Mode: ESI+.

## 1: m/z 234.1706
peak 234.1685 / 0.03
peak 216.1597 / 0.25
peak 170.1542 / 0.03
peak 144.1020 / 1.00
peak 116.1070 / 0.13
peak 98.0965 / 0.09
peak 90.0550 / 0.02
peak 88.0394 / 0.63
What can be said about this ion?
Fragments: 216.1597 C11H22NO3+, 144.1020 C7H14NO2+, 116.1070 C6H14NO+, 98.0965 C6H12N+, 88.0394 C3H6NO2+. C11H24NO4+; most likely C11H23NO4 as [M+H]+. No structure assigned. Class: Carboxylic acids and derivatives. Eluted at 82 s.
Possible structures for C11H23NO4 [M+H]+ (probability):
CC(C)CC(NCC(O)C(C)(C)O)C(=O)O (in silico) (0.20)
none of these (0.80)

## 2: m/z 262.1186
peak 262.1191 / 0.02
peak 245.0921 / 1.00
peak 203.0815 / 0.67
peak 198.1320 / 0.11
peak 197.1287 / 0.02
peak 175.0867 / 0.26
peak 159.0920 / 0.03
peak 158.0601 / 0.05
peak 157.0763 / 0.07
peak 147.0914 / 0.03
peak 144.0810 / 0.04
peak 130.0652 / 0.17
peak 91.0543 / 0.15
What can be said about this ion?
Fragment formulas: 245.0921 C13H13N2O3+, 203.0815 C11H11N2O2+. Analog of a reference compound (O=C(O)CNCc1c[nH]c2ccccc12); mass difference +57.0215, +C2H3NO. That gives C13H15N3O3 ([M+H]+). The formula is firmer than the structure. Eluted at 83 s.

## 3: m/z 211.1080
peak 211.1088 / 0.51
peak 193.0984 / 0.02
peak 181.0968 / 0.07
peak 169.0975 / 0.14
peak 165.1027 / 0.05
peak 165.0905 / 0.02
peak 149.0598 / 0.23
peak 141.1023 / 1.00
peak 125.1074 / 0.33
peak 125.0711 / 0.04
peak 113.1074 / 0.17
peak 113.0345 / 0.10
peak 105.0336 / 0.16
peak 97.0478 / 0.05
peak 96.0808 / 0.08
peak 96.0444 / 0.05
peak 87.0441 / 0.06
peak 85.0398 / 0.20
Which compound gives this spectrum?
Fragments: 149.0598 C9H9O2+, 141.1023 C7H13N2O+, 125.1074 C7H13N2+. The ion is C10H15N2O3+. Eluted at 84 s.
Possible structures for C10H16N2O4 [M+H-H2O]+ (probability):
CC(C)CC1NC(=O)C(CC(=O)O)NC1=O (0.29)
none of these (0.71)

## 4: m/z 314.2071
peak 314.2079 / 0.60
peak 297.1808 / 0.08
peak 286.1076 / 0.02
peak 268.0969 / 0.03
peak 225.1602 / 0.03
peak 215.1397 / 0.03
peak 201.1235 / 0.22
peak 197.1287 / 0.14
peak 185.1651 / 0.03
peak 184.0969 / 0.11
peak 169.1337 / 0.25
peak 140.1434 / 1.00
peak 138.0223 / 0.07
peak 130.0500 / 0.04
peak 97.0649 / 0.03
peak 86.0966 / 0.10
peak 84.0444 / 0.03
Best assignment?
Assigned ions: 201.1235 C9H17N2O3+, 169.1337 C9H17N2O+, 140.1434 C9H18N+. Ion formula probably C15H28N3O4+. Eluted at 84 s.

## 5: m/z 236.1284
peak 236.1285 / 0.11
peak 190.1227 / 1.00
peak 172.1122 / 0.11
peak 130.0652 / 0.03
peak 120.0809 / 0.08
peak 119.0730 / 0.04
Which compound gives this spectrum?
Main product ions: 190.1227 C12H16NO+, 172.1122 C12H14N+. C13H18NO3+; most likely C13H17NO3 as [M+H]+. No structure assigned. Eluted at 87 s.
Possible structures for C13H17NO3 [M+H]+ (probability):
CC(=O)C(C)NC(Cc1ccccc1)C(=O)O (in silico) (0.19)
none of these (0.81)

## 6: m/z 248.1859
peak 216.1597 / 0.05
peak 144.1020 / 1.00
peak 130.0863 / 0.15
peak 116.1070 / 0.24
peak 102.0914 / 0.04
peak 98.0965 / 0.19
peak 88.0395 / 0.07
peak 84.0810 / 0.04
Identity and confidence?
Fragment formulas: 216.1597 C11H22NO3+, 144.1020 C7H14NO2+, 130.0863 C6H12NO2+, 116.1070 C6H14NO+, 98.0965 C6H12N+, 88.0395 C3H6NO2+. The ion is C12H26NO4+. Eluted at 87 s.

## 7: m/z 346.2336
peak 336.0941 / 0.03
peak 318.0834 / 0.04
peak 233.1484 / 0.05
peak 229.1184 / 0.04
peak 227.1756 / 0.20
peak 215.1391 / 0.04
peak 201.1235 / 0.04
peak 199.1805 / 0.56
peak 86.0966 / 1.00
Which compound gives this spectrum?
Assigned ions: 199.1805 C11H23N2O+, 86.0966 C5H12N+. C16H32N3O5+; most likely C16H31N3O5 as [M+H]+. No structure assigned. Class: Polypeptides. Eluted at 88 s.

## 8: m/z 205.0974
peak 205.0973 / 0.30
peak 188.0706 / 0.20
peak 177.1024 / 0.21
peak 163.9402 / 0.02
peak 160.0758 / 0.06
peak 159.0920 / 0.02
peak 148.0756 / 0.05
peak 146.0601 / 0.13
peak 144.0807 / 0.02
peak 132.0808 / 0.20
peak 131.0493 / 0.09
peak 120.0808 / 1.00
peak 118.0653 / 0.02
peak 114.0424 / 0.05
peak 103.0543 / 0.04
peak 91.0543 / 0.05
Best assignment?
Main product ions: 188.0706 C11H10NO2+, 177.1024 C10H13N2O+, 132.0808 C9H10N+, 120.0808 C8H10N+. The ion is C11H13N2O2+. Class: Carboxylic acids and derivatives. Eluted at 88 s.
Possible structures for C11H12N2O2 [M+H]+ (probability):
O=C1CNC(=O)C(Cc2ccccc2)N1 (0.25)
none of these (0.75)

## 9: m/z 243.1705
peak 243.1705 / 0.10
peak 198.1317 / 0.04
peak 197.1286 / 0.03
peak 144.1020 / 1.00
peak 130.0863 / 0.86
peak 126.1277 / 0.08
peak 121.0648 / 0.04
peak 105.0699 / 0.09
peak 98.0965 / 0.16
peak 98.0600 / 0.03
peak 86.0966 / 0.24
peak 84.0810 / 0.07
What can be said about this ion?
C12H23N2O3+; most likely C12H22N2O3 as [M+H]+. No structure assigned. Eluted at 90 s.

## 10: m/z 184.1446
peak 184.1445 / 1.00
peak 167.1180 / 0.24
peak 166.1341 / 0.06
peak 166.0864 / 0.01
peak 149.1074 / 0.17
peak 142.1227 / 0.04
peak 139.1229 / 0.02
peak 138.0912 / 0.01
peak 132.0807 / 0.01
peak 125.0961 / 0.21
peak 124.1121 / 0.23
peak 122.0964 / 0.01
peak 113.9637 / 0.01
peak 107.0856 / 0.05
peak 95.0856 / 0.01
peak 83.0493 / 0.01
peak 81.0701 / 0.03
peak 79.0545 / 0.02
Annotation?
Main product ions: 167.1180 C9H15N2O+, 149.1074 C9H13N2+, 125.0961 C8H13O+, 124.1121 C8H14N+. C9H18N3O+; most likely C9H17N3O as [M+H]+. No structure assigned. Eluted at 90 s.
Possible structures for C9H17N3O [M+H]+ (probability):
2-(6-methyl-5-oxohept-6-enyl)guanidine, C=C(C)C(=O)CCCCN=C(N)N (0.20)
2-(6-oxooct-7-enyl)guanidine, C=CC(=O)CCCCCN=C(N)N (0.04)
none of these (0.76)

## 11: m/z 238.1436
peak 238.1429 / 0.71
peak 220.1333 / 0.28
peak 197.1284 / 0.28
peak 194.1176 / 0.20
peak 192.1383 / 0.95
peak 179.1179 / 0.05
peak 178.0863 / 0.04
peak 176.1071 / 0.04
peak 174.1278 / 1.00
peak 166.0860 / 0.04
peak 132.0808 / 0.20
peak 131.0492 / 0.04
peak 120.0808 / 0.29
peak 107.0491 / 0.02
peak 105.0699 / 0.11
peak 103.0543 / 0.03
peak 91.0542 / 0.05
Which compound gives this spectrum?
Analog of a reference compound (CC(O)CNC(Cc1ccccc1)C(=O)O); mass difference +14.0157, +CH2. Likely C13H19NO3, observed as [M+H]+. Probably one more CH2 (methylated form or homolog); the site is not known. The formula is firmer than the structure. Eluted at 92 s.

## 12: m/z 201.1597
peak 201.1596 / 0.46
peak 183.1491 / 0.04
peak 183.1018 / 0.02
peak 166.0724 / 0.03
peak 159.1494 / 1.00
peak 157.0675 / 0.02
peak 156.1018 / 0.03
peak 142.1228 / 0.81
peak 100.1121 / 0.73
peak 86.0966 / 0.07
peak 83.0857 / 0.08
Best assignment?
The precursor loses C2H2O (ketene) to 159.1494. [M+H]+, C10H20N2O2, CC(=O)NCCCCCCNC(C)=O, N,n'-diacetyl-1,6-diaminohexane [level 2]. Eluted at 94 s.

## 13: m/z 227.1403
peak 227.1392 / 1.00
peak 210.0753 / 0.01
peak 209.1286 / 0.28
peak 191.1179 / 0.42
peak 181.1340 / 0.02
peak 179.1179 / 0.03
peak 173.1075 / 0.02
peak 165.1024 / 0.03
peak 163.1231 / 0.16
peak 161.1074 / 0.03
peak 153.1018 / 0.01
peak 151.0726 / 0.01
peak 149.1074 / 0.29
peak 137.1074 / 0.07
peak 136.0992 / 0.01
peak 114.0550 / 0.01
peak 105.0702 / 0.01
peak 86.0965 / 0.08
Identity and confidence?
Assigned ions: 209.1286 C11H17N2O2+, 191.1179 C11H15N2O+, 163.1231 C10H15N2+, 149.1074 C9H13N2+, 137.1074 C8H13N2+, 86.0965 C5H12N+. C11H19N2O3+; most likely C11H18N2O3 as [M+H]+. No structure assigned. Class: Diazines. Eluted at 94 s.
Possible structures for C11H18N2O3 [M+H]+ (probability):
Cc1nc(C)c(CC(O)C(O)CO)nc1C (in silico) (0.12)
none of these (0.88)

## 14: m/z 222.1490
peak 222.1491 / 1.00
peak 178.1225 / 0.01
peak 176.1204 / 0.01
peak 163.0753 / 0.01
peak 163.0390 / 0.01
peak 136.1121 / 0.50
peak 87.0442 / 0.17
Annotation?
Main product ions: 136.1121 C9H14N+, 87.0442 C4H7O2+. The ion is C13H20NO2+. Eluted at 94 s.

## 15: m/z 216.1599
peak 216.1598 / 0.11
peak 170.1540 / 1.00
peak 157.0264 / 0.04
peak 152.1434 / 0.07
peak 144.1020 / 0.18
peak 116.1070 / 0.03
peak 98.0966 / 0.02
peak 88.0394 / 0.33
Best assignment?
Assigned ions: 170.1540 C10H20NO+, 88.0394 C3H6NO2+. The ion is C11H22NO3+. Class: Carboxylic acids and derivatives. Eluted at 94 s.

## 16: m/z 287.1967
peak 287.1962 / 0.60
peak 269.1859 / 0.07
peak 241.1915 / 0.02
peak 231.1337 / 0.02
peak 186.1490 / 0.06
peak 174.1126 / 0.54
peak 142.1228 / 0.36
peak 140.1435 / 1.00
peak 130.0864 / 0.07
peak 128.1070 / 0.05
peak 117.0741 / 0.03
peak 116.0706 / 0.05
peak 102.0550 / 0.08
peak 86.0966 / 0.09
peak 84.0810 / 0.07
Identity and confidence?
Fragment formulas: 174.1126 C8H16NO3+, 142.1228 C8H16NO+, 140.1435 C9H18N+. C14H27N2O4+; most likely C14H26N2O4 as [M+H]+. No structure assigned. Class: Carboxylic acids and derivatives. Eluted at 95 s.

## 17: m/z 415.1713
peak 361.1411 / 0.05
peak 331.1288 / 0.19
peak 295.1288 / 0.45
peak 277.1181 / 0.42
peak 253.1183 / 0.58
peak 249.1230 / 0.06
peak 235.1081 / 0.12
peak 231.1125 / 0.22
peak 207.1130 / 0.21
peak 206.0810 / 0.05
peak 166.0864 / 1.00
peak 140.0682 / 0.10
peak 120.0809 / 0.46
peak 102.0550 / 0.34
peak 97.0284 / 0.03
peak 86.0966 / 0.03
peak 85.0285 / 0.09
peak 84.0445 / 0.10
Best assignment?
Main product ions: 295.1288 C14H19N2O5+, 277.1181 C14H17N2O4+, 253.1183 C12H17N2O4+, 166.0864 C9H12NO2+, 120.0809 C8H10N+, 102.0550 C4H8NO2+. C18H27N2O9+; most likely C18H26N2O9 as [M+H]+. No structure assigned. Eluted at 97 s.

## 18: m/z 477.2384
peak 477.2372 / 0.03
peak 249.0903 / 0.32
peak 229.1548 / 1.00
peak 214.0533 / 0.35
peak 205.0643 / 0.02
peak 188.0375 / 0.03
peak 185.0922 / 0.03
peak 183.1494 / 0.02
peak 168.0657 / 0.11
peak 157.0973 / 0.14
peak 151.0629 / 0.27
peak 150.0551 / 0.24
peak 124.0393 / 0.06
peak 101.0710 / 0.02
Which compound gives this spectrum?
Peaks explained: 229.1548 C11H21N2O3+, 214.0533 C9H12NO3S+, 150.0551 C8H8NO2+. The ion is C20H37N4O7S+. Class: Polypeptides. Eluted at 98 s.

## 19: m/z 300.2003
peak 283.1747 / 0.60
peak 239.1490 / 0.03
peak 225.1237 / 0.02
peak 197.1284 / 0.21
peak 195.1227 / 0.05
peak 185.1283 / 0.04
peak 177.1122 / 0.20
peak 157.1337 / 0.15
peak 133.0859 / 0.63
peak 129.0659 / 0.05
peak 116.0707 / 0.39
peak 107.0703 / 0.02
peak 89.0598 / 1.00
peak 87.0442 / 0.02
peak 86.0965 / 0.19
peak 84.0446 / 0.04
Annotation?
Assigned ions: 283.1747 C12H27O7+, 195.1227 C8H19O5+, 133.0859 C6H13O3+, 89.0598 C4H9O2+. The ion is C12H30NO7+. Eluted at 98 s.

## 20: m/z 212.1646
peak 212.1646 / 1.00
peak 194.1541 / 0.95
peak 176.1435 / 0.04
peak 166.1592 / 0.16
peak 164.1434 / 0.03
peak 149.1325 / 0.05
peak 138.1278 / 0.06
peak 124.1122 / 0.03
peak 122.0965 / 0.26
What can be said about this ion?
Main product ions: 194.1541 C12H20NO+, 176.1435 C12H18N+, 166.1592 C11H20N+, 149.1325 C11H17+, 138.1278 C9H16N+, 122.0965 C8H12N+. C12H22NO2+; most likely C12H21NO2 as [M+H]+. No structure assigned. Eluted at 99 s.
Possible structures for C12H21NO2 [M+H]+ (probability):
2-(3-azabicyclo[3.3.1]nonan-9-yl)butanoic acid, CCC(C(=O)O)C1C2CCCC1CNC2 (0.07)
3,5,7-trimethyl-1-azatricyclo[3.3.1.13,7]decane-2,8-diol, CC12CN3C(O)C(C)(C1)CC(C)(C2)C3O (0.05)
CCC(=O)C1CCCC2CCC(CO)N21 (in silico) (0.04)
none of these (0.84)

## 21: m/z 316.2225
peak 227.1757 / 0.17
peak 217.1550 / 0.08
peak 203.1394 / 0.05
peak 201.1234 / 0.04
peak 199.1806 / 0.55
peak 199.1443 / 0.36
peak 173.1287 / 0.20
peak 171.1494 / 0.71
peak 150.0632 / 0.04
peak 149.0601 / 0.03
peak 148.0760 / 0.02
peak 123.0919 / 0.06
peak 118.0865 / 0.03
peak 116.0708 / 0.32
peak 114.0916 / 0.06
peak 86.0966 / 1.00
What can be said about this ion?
Main product ions: 199.1806 C11H23N2O+, 199.1443 C10H19N2O2+, 171.1494 C9H19N2O+, 86.0966 C5H12N+. C15H30N3O4+; most likely C15H29N3O4 as [M+H]+. No structure assigned. Eluted at 100 s.
Possible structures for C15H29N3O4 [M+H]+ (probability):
Leu-Leu-Ala, CC(C)CC(N)C(=O)NC(CC(C)C)C(=O)NC(C)C(=O)O (0.13)
Leu-Ile-Ala, CCC(C)C(NC(=O)C(N)CC(C)C)C(=O)NC(C)C(=O)O (0.06)
Ile-Leu-Ala, CCC(C)C(N)C(=O)NC(CC(C)C)C(=O)NC(C)C(=O)O (0.05)
Ile-Ile-Ala, CCC(C)C(N)C(=O)NC(C(=O)NC(C)C(=O)O)C(C)CC (0.04)
none of these (0.72)

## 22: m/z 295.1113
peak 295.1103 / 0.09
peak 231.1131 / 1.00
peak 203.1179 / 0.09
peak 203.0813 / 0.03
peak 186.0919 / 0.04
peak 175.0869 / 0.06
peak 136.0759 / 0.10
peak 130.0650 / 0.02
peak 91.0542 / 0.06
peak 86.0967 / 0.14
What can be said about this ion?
Assigned ions: 231.1131 C13H15N2O2+, 136.0759 C8H10NO+, 86.0967 C5H12N+. C14H19N2O3S+; most likely C14H18N2O3S as [M+H]+. No structure assigned. Class: Carboxylic acids and derivatives. Eluted at 102 s.

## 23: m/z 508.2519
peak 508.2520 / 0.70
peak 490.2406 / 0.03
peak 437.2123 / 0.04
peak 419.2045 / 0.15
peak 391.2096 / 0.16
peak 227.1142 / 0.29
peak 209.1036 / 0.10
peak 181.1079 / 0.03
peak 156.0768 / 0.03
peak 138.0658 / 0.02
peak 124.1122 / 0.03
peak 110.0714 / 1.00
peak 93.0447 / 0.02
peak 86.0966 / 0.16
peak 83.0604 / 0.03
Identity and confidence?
Fragments: 227.1142 C9H15N4O3+, 110.0714 C5H8N3+. C22H34N7O7+; most likely C22H33N7O7 as [M+H]+. No structure assigned. Class: Polypeptides. Eluted at 103 s.
Possible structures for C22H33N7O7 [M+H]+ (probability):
CCC(C)C(NC(=O)CNC(=O)C1CCC(=O)N1)C(=O)NC(Cc1cnc[nH]1)C(=O)NC(C)C(=O)O (in silico) (0.21)
none of these (0.79)

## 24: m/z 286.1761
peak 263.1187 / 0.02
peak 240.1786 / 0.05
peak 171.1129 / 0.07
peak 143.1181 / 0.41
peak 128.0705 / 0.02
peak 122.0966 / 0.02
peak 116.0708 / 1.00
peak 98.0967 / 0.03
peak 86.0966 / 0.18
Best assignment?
Fragment formulas: 171.1129 C8H15N2O2+, 143.1181 C7H15N2O+, 116.0708 C5H10NO2+, 86.0966 C5H12N+. The ion is C13H24N3O4+. May be an in-source fragment. Eluted at 104 s.

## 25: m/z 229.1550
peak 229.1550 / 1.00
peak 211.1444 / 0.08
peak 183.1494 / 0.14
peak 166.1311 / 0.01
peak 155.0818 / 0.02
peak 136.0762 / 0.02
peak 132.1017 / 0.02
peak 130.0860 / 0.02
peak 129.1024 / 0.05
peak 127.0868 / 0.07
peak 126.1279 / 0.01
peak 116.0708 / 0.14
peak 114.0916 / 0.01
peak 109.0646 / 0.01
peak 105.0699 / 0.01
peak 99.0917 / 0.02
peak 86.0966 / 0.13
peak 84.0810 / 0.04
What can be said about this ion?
Peaks explained: 211.1444 C11H19N2O2+, 183.1494 C10H19N2O+, 116.0708 C5H10NO2+, 86.0966 C5H12N+. The ion is C11H21N2O3+. Eluted at 105 s.

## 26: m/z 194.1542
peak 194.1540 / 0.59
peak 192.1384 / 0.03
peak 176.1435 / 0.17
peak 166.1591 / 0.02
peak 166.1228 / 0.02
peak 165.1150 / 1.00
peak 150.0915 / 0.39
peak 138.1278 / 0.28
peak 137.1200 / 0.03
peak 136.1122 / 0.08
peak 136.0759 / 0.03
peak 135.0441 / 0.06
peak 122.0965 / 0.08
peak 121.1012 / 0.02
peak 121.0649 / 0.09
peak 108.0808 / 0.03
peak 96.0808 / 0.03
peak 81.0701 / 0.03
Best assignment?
Main product ions: 176.1435 C12H18N+, 150.0915 C9H12NO+, 138.1278 C9H16N+, 121.0649 C8H9O+. C12H20NO+; most likely C12H19NO as [M+H]+. No structure assigned. Eluted at 106 s.

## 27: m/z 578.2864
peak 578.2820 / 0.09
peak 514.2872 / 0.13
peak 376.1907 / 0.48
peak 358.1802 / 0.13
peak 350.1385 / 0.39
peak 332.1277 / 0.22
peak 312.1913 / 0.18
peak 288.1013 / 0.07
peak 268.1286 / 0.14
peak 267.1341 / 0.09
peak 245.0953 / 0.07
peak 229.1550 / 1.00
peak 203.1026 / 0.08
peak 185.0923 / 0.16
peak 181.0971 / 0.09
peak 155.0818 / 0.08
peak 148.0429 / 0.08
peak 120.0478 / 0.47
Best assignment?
Fragments: 376.1907 C16H30N3O5S+, 229.1550 C11H21N2O3+. C24H44N5O9S+; most likely C24H43N5O9S as [M+H]+. No structure assigned. Class: Polypeptides. Eluted at 106 s.

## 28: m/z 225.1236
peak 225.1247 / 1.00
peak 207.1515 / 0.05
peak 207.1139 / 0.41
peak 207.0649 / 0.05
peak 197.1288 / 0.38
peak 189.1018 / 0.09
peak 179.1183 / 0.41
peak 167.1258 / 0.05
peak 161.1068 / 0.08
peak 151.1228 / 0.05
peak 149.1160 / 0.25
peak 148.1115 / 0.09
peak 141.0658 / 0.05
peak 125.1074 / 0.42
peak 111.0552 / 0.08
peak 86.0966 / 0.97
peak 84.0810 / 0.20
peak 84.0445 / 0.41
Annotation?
Fragments: 179.1183 C10H15N2O+, 125.1074 C7H13N2+, 86.0966 C5H12N+, 84.0445 C4H6NO+. The ion is C11H17N2O3+. Eluted at 108 s.

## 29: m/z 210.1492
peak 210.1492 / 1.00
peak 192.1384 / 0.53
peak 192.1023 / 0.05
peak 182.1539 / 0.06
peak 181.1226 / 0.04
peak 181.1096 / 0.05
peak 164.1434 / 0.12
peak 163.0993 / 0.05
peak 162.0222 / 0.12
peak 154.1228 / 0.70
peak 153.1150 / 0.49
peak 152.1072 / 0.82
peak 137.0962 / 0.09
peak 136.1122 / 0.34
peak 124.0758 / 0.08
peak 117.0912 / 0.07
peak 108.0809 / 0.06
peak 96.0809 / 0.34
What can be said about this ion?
Assigned ions: 192.1384 C12H18NO+, 154.1228 C9H16NO+, 152.1072 C9H14NO+. C12H20NO2+; most likely C12H19NO2 as [M+H]+. No structure assigned. Eluted at 108 s.

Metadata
Sample origin: Amycolatopsis
Instrument: Q-Exactive
Preparation in this study: Cell culture extracts analysed by LC-MS/MS on a Q-Exactive instrument.
Study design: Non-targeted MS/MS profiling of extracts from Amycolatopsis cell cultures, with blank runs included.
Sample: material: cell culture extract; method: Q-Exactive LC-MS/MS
Study: Amycolatopsis Extracts
Accession: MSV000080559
